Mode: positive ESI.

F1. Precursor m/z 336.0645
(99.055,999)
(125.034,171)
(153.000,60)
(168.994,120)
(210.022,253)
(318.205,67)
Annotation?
Neutral formula C14H13N3O5S ([M+H]+); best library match isoxicam, SMILES o1nc(NC(=O)C2=C(O)c3ccccc3S(=O)(=O)N2C)cc1C. Alternative with the same formula: Cc1cc(NC(=O)C2C(=O)c3ccccc3S(=O)(=O)N2C)no1. tR 5.6 min.
Annotated peaks: 99.055: C4H7N2O+ | 125.034: C5H5N2O2+ | 153.000: C7H5O2S+ | 168.994: C5H3N3O2S+• | 210.022: C9H8NO3S+

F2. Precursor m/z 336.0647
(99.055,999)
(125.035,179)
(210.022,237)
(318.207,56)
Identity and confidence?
Level 2: isoxicam | C14H13N3O5S | [M+H]+ | Cc1cc(NC(=O)C2=C(O)c3ccccc3S(=O)(=O)N2C)no1 Alternative with the same formula: Cc1cc(NC(=O)C2C(=O)c3ccccc3S(=O)(=O)N2C)no1. tR 5.5 min.
Annotated peaks: 99.055: C4H7N2O+ | 125.035: C5H5N2O2+ | 210.022: C9H8NO3S+

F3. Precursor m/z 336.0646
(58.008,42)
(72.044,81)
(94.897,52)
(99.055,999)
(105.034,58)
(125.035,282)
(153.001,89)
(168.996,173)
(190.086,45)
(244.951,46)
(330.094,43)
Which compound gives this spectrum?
[M+H]+ of isoxicam (C14H13N3O5S); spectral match. Cc1cc(NC(=O)C2=C(O)c3ccccc3S(=O)(=O)N2C)no1 Could also be Cc1cc(NC(=O)C2C(=O)c3ccccc3S(=O)(=O)N2C)no1. tR 5.6 min.
Annotated peaks: 72.044: C3H6NO+ | 99.055: C4H7N2O+ | 105.034: C7H5O+ | 125.035: C5H5N2O2+ | 153.001: C7H5O2S+ | 168.996: C7H5O3S+

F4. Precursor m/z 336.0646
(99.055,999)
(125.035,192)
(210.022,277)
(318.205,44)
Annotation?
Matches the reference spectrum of isoxicam. Formula C14H13N3O5S, ion [M+H]+, structure Cc1cc(NC(=O)C2=C(O)c3ccccc3S(=O)(=O)N2C)no1. The isomer Cc1cc(NC(=O)C2C(=O)c3ccccc3S(=O)(=O)N2C)no1 fits about as well. tR 5.5 min.
Annotated peaks: 99.055: C4H7N2O+ | 125.035: C5H5N2O2+ | 210.022: C9H8NO3S+

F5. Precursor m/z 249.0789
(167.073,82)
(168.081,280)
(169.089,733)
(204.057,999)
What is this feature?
[M+H]+ of C13H13ClN2O; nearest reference NC(=O)C1CCCc2c1[nH]c1ccc(Cl)cc21, or a close isomer. tR 5.4 min.
Annotated peaks: 168.081: C12H10N+ | 169.089: C12H11N+• | 204.057: C12H11ClN+

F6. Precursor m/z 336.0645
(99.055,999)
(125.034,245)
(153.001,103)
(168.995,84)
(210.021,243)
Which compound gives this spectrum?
Putatively isoxicam (C14H13N3O5S, [M+H]+): Cc1cc(NC(=O)C2=C(O)c3ccccc3S(=O)(=O)N2C)no1 Could also be Cc1cc(NC(=O)C2C(=O)c3ccccc3S(=O)(=O)N2C)no1. tR 5.5 min.
Annotated peaks: 99.055: C4H7N2O+ | 125.034: C5H5N2O2+ | 153.001: C7H5O2S+ | 168.995: C7H5O3S+ | 210.021: C9H8NO3S+

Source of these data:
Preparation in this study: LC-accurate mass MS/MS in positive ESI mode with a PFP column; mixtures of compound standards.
Run type: standard
Method: positive ESI, PFP column
Material: mixture of reference compounds (metabolites and exposome chemicals)
Data set: 2022 CASMI Contest - Raw Data
Tags: CASMI Metabolomics
Accession: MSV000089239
